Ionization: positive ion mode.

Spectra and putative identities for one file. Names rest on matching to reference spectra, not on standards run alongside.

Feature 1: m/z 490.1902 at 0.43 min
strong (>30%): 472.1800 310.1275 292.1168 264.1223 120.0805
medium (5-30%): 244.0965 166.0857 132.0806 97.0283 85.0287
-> C21H32NO12+; most likely C21H31NO12 as [M+H]+. No structure assigned. Likely class: Carboxylic acids and derivatives.
Peak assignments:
  85.0287 C4H5O2+
  97.0283 C5H5O2+
  120.0805 C8H10N+
  132.0806 C9H10N+
  166.0857 C9H12NO2+
  244.0965 C14H14NO3+
  264.1223 C14H18NO4+
  310.1275 C15H20NO6+
  472.1800 C21H30NO11+ (loss of H2O)
Ranked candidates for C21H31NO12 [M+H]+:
  O=C(O)C(Cc1ccccc1)NCC1(O)OCC(O)C(OC2OC(CO)C(O)C(O)C2O)C1O 24%
  O=C(O)C(Cc1ccccc1)NCC1(O)OC(CO)C(OC2OC(CO)C(O)C(O)C2O)C1O (in silico) 6%
  other 70%

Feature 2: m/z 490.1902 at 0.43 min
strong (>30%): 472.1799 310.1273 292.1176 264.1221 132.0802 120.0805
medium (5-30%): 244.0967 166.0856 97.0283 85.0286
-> C21H32NO12+; most likely C21H31NO12 as [M+H]+. No structure assigned.
Peak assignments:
  85.0286 C4H5O2+
  97.0283 C5H5O2+
  120.0805 C8H10N+
  132.0802 C9H10N+
  166.0856 C9H12NO2+
  244.0967 C14H14NO3+
  264.1221 C14H18NO4+
  292.1176 C15H18NO5+
  472.1799 C21H30NO11+ (loss of H2O)
Ranked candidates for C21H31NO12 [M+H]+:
  O=C(O)C(Cc1ccccc1)NCC1(O)OCC(O)C(OC2OC(CO)C(O)C(O)C2O)C1O 19%
  O=C(O)C(Cc1ccccc1)NCC1(O)OC(CO)C(OC2OC(CO)C(O)C(O)C2O)C1O (in silico) 5%
  other 76%

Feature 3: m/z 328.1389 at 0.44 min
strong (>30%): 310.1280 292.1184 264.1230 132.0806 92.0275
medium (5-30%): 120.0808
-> Composition C15H22NO7+; not identified further.
Peak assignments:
  120.0808 C8H10N+
  132.0806 C9H10N+
  264.1230 C14H18NO4+ (loss of CH2O2 + H2O)
  292.1184 C15H18NO5+ (loss of 2 H2O)
  310.1280 C15H20NO6+ (loss of H2O)

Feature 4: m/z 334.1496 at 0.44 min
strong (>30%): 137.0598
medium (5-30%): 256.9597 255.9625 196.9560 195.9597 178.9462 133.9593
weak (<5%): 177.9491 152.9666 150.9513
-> C14H24NO8+; most likely C14H20O8 as [M+NH4]+. No structure assigned.
Peak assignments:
  137.0598 C8H9O2+

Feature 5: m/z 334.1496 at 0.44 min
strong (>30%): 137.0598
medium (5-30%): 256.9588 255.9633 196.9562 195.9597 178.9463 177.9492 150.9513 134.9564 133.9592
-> C14H24NO8+; most likely C14H20O8 as [M+NH4]+. No structure assigned.
Peak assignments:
  137.0598 C8H9O2+

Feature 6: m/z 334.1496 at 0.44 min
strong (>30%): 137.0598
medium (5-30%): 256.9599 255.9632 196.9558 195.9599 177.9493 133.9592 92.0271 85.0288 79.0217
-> C14H24NO8+; most likely C14H20O8 as [M+NH4]+. No structure assigned.
Peak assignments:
  85.0288 C4H5O2+
  137.0598 C8H9O2+

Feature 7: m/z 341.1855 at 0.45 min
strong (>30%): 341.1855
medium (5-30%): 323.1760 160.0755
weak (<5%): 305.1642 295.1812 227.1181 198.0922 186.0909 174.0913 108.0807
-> C20H25N2O3+; most likely C20H24N2O3 as [M+H]+. No structure assigned. Likely class: Quinolines and derivatives.
Peak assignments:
  108.0807 C7H10N+
  160.0755 C10H10NO+
  174.0913 C11H12NO+
  186.0909 C12H12NO+
  198.0922 C13H12NO+
  227.1181 C14H15N2O+
  295.1812 C19H23N2O+ (loss of CH2O2)
  305.1642 C20H21N2O+ (loss of 2 H2O)
  323.1760 C20H23N2O2+ (loss of H2O)
  341.1855 C20H25N2O3+ (precursor)
Ranked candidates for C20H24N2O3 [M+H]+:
  3-hydroxyquinidine, C=CC1(O)CN2CCC1CC2C(O)c1ccnc2ccc(OC)cc12 34%
  C=CC1C2CCN(C1O)C(C(O)c1ccnc3ccc(OC)cc13)C2 5%
  other 61%

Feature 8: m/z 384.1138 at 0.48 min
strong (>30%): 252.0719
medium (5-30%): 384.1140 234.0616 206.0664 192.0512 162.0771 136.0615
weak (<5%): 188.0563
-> [M+H]+ of S-N6-succinyladenosine (C14H17N5O8); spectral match. O=C(O)CC(Nc1ncnc2c1ncn2C1OC(CO)C(O)C1O)C(=O)O No standard was run, so an isomer is possible. (Nucleosides, nucleotides, and analogues > Purine nucleosides).
Peak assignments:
  136.0615 C5H6N5+ protonated adenine
  162.0771 C7H8N5+
  384.1140 C14H18N5O8+ (precursor)
